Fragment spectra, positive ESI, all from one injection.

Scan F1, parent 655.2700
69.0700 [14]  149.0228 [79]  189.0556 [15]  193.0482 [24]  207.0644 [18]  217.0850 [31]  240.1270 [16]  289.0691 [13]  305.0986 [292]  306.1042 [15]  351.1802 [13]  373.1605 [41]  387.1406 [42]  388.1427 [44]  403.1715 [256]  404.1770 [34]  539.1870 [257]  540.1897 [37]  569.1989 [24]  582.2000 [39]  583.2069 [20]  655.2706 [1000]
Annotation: Likely formula C33H44O12 ([M+Na]+, ion C33H44NaO12+). Elutes at 17.7 min.
Assigned peaks: 655.2706 = C33H44NaO12+ (precursor); 539.1870 = C27H32NaO10+; 403.1715 = C20H28NaO7+; 387.1406 = C19H24NaO7+; 373.1605 = C19H26NaO6+; 305.0986 = C14H18NaO6+; 289.0691 = C15H13O6+; 217.0850 = C13H13O3+; 207.0644 = C11H11O4+; 193.0482 = C10H9O4+; 149.0228 = C8H5O3+; 69.0700 = C5H9+

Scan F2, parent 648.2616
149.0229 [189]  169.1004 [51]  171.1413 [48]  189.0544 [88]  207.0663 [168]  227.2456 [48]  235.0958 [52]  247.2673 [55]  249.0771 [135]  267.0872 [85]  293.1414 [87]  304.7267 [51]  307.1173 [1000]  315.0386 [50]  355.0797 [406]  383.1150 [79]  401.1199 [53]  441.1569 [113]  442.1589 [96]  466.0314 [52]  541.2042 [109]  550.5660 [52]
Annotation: No confident match or formula. Elutes at 17.7 min.

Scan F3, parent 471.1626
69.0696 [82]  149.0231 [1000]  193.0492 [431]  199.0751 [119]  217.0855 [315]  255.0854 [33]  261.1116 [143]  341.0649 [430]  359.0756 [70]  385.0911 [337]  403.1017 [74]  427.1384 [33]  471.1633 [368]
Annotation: Composition C25H27O9+; not identified further. Another ion of the same compound would help confirm this. Elutes at 17.8 min.
Assigned peaks: 471.1633 = C25H27O9+ (precursor); 403.1017 = C20H19O9+; 385.0911 = C20H17O8+; 359.0756 = C18H15O8+; 341.0649 = C18H13O7+; 261.1116 = C15H17O4+; 217.0855 = C13H13O3+; 199.0751 = C13H11O2+; 193.0492 = C10H9O4+; 149.0231 = C8H5O3+; 69.0696 = C5H9+

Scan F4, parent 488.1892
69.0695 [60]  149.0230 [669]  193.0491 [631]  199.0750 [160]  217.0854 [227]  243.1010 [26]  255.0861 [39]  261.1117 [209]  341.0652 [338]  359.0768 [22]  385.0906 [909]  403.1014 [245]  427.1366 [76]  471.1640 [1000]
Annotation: Likely formula C25H26O9 ([M+NH4]+, ion C25H30NO9+). Elutes at 17.8 min.
Assigned peaks: 471.1640 = C25H27O9+; 427.1366 = C23H23O8+; 403.1014 = C20H19O9+; 385.0906 = C20H17O8+; 341.0652 = C18H13O7+; 261.1117 = C15H17O4+; 217.0854 = C13H13O3+; 199.0750 = C13H11O2+; 193.0491 = C10H9O4+; 149.0230 = C8H5O3+; 69.0695 = C5H9+

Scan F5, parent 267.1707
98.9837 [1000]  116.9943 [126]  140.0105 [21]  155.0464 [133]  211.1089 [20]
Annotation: Best structure, with high confidence: Tributyl phosphate, CCCCOP(=O)(OCCCC)OCCCC (C12H27O4P, [M+H]+). Elutes at 17.8 min.
Assigned peaks: 155.0464 = C4H12O4P+; 98.9837 = H4O4P+
Candidates for C12H27O4P [M+H]+, with the chance of each: Tributyl phosphate, CCCCOP(=O)(OCCCC)OCCCC, p=90%; none of these, p=10%

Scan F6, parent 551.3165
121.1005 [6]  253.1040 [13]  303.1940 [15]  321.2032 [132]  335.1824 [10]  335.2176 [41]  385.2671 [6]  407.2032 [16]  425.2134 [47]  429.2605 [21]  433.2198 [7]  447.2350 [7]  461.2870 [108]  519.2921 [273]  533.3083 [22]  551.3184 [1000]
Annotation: Likely formula C28H48O9 ([M+Na]+, ion C28H48NaO9+). Elutes at 17.9 min.
Assigned peaks: 551.3184 = C28H48NaO9+ (precursor); 519.2921 = C27H44NaO8+; 429.2605 = C24H38NaO5+; 425.2134 = C20H34NaO8+; 407.2032 = C20H32NaO7+; 335.2176 = C18H32NaO4+; 321.2032 = C17H30NaO4+; 303.1940 = C19H27O3+; 253.1040 = C11H18NaO5+

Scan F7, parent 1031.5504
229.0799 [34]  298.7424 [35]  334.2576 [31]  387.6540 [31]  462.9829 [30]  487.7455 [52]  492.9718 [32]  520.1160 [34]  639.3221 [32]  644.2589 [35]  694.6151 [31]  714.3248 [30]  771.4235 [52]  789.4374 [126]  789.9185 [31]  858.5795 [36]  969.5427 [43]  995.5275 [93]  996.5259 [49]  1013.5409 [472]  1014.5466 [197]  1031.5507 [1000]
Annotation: Not annotated. Elutes at 17.9 min.

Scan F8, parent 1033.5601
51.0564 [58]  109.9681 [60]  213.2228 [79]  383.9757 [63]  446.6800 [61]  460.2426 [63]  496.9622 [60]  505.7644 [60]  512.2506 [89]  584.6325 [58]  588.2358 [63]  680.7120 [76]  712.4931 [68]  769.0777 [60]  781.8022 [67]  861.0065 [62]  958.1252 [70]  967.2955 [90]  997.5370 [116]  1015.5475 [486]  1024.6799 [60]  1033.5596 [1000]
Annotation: Not annotated. Elutes at 17.9 min.

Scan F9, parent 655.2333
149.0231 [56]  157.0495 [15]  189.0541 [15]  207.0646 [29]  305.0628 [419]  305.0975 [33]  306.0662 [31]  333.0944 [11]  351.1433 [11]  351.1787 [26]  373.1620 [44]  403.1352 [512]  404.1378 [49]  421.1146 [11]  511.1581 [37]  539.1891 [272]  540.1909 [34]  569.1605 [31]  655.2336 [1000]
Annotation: Likely formula C32H40O13 ([M+Na]+, ion C32H40NaO13+). Elutes at 17.9 min.
Assigned peaks: 655.2336 = C32H40NaO13+ (precursor); 569.1605 = C27H30NaO12+; 539.1891 = C29H31O10+; 511.1581 = C27H27O10+; 403.1352 = C19H24NaO8+; 373.1620 = C19H26NaO6+; 351.1787 = C19H27O6+; 305.0628 = C13H14NaO7+; 207.0646 = C11H11O4+; 149.0231 = C8H5O3+

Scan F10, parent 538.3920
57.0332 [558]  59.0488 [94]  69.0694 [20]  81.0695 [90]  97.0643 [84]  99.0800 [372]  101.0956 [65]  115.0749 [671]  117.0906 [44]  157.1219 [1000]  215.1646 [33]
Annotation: Likely formula C27H52O9 ([M+NH4]+, ion C27H56NO9+). Elutes at 18.0 min.
Assigned peaks: 157.1219 = C9H17O2+; 117.0906 = C6H13O2+; 115.0749 = C6H11O2+; 101.0956 = C6H13O+; 99.0800 = C6H11O+; 97.0643 = C6H9O+; 81.0695 = C6H9+; 59.0488 = C3H7O+; 57.0332 = C3H5O+

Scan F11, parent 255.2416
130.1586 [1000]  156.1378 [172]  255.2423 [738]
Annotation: Likely formula C15H30N2O ([M+H]+, ion C15H31N2O+). Elutes at 18.0 min.
Assigned peaks: 255.2423 = C15H31N2O+ (precursor); 156.1378 = C9H18NO+; 130.1586 = C8H20N+
Candidates for C15H30N2O [M+H]+, with the chance of each: 1,1-dibutyl-3-cyclohexylurea, CCCCN(CCCC)C(=O)NC1CCCCC1, p=32%; 3-cyclohexyl-1,1-bis(2-methylpropyl)urea, CC(C)CN(CC(C)C)C(=O)NC1CCCCC1, p=17%; none of these, p=51%

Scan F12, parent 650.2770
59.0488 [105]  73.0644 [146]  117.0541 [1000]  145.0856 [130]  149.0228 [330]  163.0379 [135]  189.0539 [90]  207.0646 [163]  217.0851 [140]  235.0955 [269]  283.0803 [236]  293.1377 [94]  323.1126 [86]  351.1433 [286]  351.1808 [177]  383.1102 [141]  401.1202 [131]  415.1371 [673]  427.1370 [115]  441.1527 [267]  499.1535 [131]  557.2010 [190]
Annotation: Likely formula C32H40O13 ([M+NH4]+, ion C32H44NO13+). Likely class: Carboxylic acids and derivatives. Elutes at 18.1 min.
Assigned peaks: 557.2010 = C29H33O11+; 441.1527 = C24H25O8+; 427.1370 = C23H23O8+; 415.1371 = C22H23O8+; 383.1102 = C21H19O7+; 351.1808 = C22H25NO3+•; 351.1433 = C18H23O7+; 293.1377 = C16H21O5+; 283.0803 = C13H15O7+; 235.0955 = C13H15O4+; 217.0851 = C13H13O3+; 207.0646 = C11H11O4+; 189.0539 = C11H9O3+; 163.0379 = C9H7O3+; 149.0228 = C8H5O3+; 145.0856 = C7H13O3+; 117.0541 = C5H9O3+; 73.0644 = C4H9O+; 59.0488 = C3H7O+

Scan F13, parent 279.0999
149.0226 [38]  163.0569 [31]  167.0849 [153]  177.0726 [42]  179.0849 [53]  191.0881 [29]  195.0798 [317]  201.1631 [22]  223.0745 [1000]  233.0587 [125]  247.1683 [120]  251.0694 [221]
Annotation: Likely formula C18H14O3 ([M+H]+, ion C18H15O3+). Elutes at 18.1 min.
Assigned peaks: 251.0694 = C16H11O3+; 233.0587 = C16H9O2+; 223.0745 = C15H11O2+; 195.0798 = C14H11O+; 179.0849 = C14H11+; 167.0849 = C13H11+
Candidates for C18H14O3 [M+H]+, with the chance of each: 2-ethoxy-3-phenylnaphthalene-1,4-dione, CCOC1=C(c2ccccc2)C(=O)c2ccccc2C1=O, p=34%; 2-ethoxy-6-phenylnaphthalene-1,4-dione, CCOC1=CC(=O)c2cc(-c3ccccc3)ccc2C1=O, p=12%; 2-(4-ethoxyphenyl)naphthalene-1,4-dione, CCOc1ccc(C2=CC(=O)c3ccccc3C2=O)cc1, p=5%; 2-ethoxy-5-phenylnaphthalene-1,4-dione, CCOC1=CC(=O)c2c(cccc2-c2ccccc2)C1=O, p=3%; none of these, p=46%

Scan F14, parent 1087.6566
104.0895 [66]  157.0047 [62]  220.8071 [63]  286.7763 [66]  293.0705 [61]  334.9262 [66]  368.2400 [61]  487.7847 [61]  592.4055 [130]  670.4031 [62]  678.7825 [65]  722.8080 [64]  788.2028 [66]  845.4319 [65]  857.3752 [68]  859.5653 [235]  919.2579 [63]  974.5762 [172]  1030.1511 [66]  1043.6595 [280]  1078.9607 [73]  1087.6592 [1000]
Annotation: No confident match or formula. Elutes at 18.2 min.

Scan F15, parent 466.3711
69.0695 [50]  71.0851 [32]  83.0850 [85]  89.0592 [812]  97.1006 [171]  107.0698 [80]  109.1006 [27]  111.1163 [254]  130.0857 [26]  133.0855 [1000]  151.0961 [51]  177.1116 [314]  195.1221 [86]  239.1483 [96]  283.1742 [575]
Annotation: Likely formula C24H48O7 ([M+NH4]+, ion C24H52NO7+). Elutes at 18.2 min.
Assigned peaks: 283.1742 = C12H27O7+; 239.1483 = C10H23O6+; 195.1221 = C8H19O5+; 151.0961 = C6H15O4+; 111.1163 = C8H15+; 107.0698 = C4H11O3+; 97.1006 = C7H13+; 83.0850 = C6H11+; 69.0695 = C5H9+
Candidates for C24H48O7 [M+NH4]+, with the chance of each: CCCCCCCCCCC=COCCOCCOCCOCCOCCOCCO (in silico), p=8%; OCCOCCOCCOCCOCCOCCOC1CCCCCCCCCCC1 (in silico), p=5%; none of these, p=87%

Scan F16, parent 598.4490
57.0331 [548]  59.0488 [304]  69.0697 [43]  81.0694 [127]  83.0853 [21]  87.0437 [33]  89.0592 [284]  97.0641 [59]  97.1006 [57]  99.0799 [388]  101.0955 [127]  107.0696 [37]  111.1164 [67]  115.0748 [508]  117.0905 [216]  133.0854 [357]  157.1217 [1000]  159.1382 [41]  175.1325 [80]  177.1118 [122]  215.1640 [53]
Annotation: Likely formula C30H60O10 ([M+NH4]+, ion C30H64NO10+). Likely class: Organooxygen compounds. Elutes at 18.2 min.
Assigned peaks: 215.1640 = C12H23O3+; 177.1118 = C8H17O4+; 175.1325 = C9H19O3+; 159.1382 = C9H19O2+; 157.1217 = C9H17O2+; 133.0854 = C6H13O3+; 117.0905 = C6H13O2+; 115.0748 = C6H11O2+; 111.1164 = C8H15+; 101.0955 = C6H13O+; 99.0799 = C6H11O+; 97.1006 = C7H13+; 97.0641 = C6H9O+; 89.0592 = C4H9O2+; 81.0694 = C6H9+; 69.0697 = C5H9+; 59.0488 = C3H7O+; 57.0331 = C3H5O+
Candidates for C30H60O10 [M+NH4]+, with the chance of each: C=CCOCC(C)OCC(C)OCC(C)OCC(C)OCC(C)OCC(C)OCC(C)OCC(C)OCC(C)O (in silico), p=18%; C=CCOC(C)COC(C)COC(C)COC(C)COC(C)COC(C)COC(C)COC(C)COC(C)CO (in silico), p=5%; none of these, p=77%

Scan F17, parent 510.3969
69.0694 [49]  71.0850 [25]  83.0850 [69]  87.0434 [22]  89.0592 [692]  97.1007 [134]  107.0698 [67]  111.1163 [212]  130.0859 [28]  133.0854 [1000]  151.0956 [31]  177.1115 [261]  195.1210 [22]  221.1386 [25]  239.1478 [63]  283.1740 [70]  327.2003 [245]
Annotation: Likely formula C26H52O8 ([M+NH4]+, ion C26H56NO8+). Elutes at 18.2 min.
Assigned peaks: 327.2003 = C14H31O8+; 283.1740 = C12H27O7+; 239.1478 = C10H23O6+; 177.1115 = C8H17O4+; 133.0854 = C6H13O3+; 111.1163 = C8H15+; 107.0698 = C4H11O3+; 97.1007 = C7H13+; 89.0592 = C4H9O2+; 83.0850 = C6H11+; 69.0694 = C5H9+
Candidates for C26H52O8 [M+NH4]+, with the chance of each: CCCCCCCCC=CCCOCCOCCOCCOCCOCCOCCOCCO (in silico), p=12%; 2-decyl-1,4,7,10,13,16,19,22-octaoxacyclotetracosane, CCCCCCCCCCC1COCCOCCOCCOCCOCCOCCOCCO1, p=5%; none of these, p=83%

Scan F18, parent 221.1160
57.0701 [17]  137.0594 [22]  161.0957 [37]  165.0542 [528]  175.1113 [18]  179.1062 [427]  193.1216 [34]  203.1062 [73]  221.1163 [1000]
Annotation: Composition C13H17O3+; not identified further. Elutes at 18.3 min.
Assigned peaks: 221.1163 = C13H17O3+ (precursor); 203.1062 = C13H15O2+; 193.1216 = C12H17O2+; 179.1062 = C11H15O2+; 165.0542 = C9H9O3+; 161.0957 = C11H13O+; 137.0594 = C8H9O2+

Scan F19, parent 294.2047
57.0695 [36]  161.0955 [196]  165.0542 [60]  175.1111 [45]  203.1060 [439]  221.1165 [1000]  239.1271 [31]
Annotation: Composition C17H28NO3+; not identified further. Elutes at 18.3 min.
Assigned peaks: 221.1165 = C13H17O3+; 175.1111 = C12H15O+; 165.0542 = C9H9O3+; 161.0955 = C11H13O+

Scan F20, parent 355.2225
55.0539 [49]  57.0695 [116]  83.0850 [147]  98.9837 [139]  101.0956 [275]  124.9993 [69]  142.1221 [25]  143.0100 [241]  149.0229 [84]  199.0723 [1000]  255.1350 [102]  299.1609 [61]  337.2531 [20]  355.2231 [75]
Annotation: Likely formula C16H35O6P ([M+H]+, ion C16H36O6P+). Elutes at 18.3 min.
Assigned peaks: 355.2231 = C16H36O6P+ (precursor); 299.1609 = C12H28O6P+; 255.1350 = C10H24O5P+; 199.0723 = C6H16O5P+; 143.0100 = C2H8O5P+; 124.9993 = C2H6O4P+; 101.0956 = C6H13O+; 98.9837 = H4O4P+; 83.0850 = C6H11+; 57.0695 = C4H9+; 55.0539 = C4H7+
Candidates for C16H35O6P [M+H]+, with the chance of each: CCCCOCCOP(=O)(OCCCC)OCCOCCCC (in silico), p=22%; none of these, p=78%

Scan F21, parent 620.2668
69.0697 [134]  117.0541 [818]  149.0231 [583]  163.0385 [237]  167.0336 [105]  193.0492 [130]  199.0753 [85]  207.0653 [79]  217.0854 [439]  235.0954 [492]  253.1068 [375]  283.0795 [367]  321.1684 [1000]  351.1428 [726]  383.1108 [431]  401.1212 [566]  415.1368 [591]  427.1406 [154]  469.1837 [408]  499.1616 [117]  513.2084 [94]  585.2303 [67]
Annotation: Likely formula C31H38O12 ([M+NH4]+, ion C31H42NO12+). Elutes at 18.4 min.
Assigned peaks: 585.2303 = C31H37O11+; 469.1837 = C26H29O8+; 415.1368 = C22H23O8+; 401.1212 = C21H21O8+; 383.1108 = C21H19O7+; 351.1428 = C18H23O7+; 321.1684 = C18H25O5+; 283.0795 = C13H15O7+; 253.1068 = C13H17O5+; 235.0954 = C13H15O4+; 217.0854 = C13H13O3+; 207.0653 = C11H11O4+; 199.0753 = C13H11O2+; 193.0492 = C10H9O4+; 167.0336 = C8H7O4+; 163.0385 = C9H7O3+; 149.0231 = C8H5O3+; 117.0541 = C5H9O3+; 69.0697 = C5H9+

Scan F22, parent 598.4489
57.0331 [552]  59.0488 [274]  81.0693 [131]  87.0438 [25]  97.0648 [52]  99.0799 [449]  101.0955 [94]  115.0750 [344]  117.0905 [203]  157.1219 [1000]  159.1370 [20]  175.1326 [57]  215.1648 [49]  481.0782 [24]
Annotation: Likely formula C30H60O10 ([M+NH4]+, ion C30H64NO10+). Elutes at 18.4 min.
Assigned peaks: 175.1326 = C9H19O3+; 157.1219 = C9H17O2+; 117.0905 = C6H13O2+; 115.0750 = C6H11O2+; 101.0955 = C6H13O+; 99.0799 = C6H11O+; 97.0648 = C6H9O+; 81.0693 = C6H9+; 59.0488 = C3H7O+; 57.0331 = C3H5O+
Candidates for C30H60O10 [M+NH4]+, with the chance of each: C=CCOCC(C)OCC(C)OCC(C)OCC(C)OCC(C)OCC(C)OCC(C)OCC(C)OCC(C)O (in silico), p=18%; C=CCOC(C)COC(C)COC(C)COC(C)COC(C)COC(C)COC(C)COC(C)COC(C)CO (in silico), p=5%; none of these, p=77%

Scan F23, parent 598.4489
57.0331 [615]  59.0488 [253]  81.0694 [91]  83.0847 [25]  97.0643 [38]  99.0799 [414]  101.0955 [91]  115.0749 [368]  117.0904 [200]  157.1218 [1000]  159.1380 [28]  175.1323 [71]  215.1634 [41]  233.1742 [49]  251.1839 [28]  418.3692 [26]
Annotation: Likely formula C30H60O10 ([M+NH4]+, ion C30H64NO10+). Elutes at 18.5 min.
Assigned peaks: 233.1742 = C12H25O4+; 215.1634 = C12H23O3+; 175.1323 = C9H19O3+; 157.1218 = C9H17O2+; 117.0904 = C6H13O2+; 115.0749 = C6H11O2+; 101.0955 = C6H13O+; 99.0799 = C6H11O+; 81.0694 = C6H9+; 59.0488 = C3H7O+; 57.0331 = C3H5O+
Candidates for C30H60O10 [M+NH4]+, with the chance of each: C=CCOCC(C)OCC(C)OCC(C)OCC(C)OCC(C)OCC(C)OCC(C)OCC(C)OCC(C)O (in silico), p=18%; C=CCOC(C)COC(C)COC(C)COC(C)COC(C)COC(C)COC(C)COC(C)COC(C)CO (in silico), p=5%; none of these, p=77%

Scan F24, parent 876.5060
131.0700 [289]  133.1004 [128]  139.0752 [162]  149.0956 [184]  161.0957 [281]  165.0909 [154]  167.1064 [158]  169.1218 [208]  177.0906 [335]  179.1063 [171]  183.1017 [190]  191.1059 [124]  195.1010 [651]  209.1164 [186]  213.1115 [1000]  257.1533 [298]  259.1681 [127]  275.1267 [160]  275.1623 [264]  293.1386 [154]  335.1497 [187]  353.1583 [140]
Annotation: Level 3: C47H70O14 | [M+NH4]+ | pectenotoxin 2 or isomer | CC1=CC(C)CC2(C)CCC(O2)C23CCC(C)(CC(O2)C2OC(C)(CC2=O)C(O)C2CCC4(CCCC(O4)C(C)C(=O)OC4CC(C5(O)OCCC(C)C5O)OC4C=C1)O2)O3. Elutes at 18.5 min.
Assigned peaks: 353.1583 = C18H25O7+; 335.1497 = C21H21NO3+•; 275.1623 = C17H23O3+; 275.1267 = C16H19O4+; 259.1681 = C17H23O2+; 257.1533 = C17H21O2+; 213.1115 = C11H17O4+; 209.1164 = C12H17O3+; 195.1010 = C11H15O3+; 191.1059 = C12H15O2+; 183.1017 = C10H15O3+; 179.1063 = C11H15O2+; 177.0906 = C11H13O2+; 169.1218 = C10H17O2+; 167.1064 = C10H15O2+; 165.0909 = C10H13O2+; 161.0957 = C11H13O+; 149.0956 = C10H13O+; 139.0752 = C8H11O2+; 133.1004 = C10H13+

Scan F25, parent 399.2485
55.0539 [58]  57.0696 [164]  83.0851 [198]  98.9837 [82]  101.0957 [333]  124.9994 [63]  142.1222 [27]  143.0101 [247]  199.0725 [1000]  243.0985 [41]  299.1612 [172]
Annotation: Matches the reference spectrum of Tri(butoxyethyl)phosphate. Formula C18H39O7P, ion [M+H]+, structure CCCCOCCOP(=O)(OCCOCCCC)OCCOCCCC. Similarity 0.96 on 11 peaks. Elutes at 18.6 min.
Assigned peaks: 299.1612 = C12H28O6P+; 243.0985 = C8H20O6P+; 199.0725 = C6H16O5P+; 143.0101 = C2H8O5P+; 124.9994 = C2H6O4P+; 101.0957 = C6H13O+; 98.9837 = H4O4P+; 83.0851 = C6H11+; 57.0696 = C4H9+

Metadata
Source given for the study: environmental samples
Acquired on: LTQ Orbitrap Elite
Extract: solid phase extraction, PPL 200 mg
Material: bulk seawater dissolved organic matter
Dataset: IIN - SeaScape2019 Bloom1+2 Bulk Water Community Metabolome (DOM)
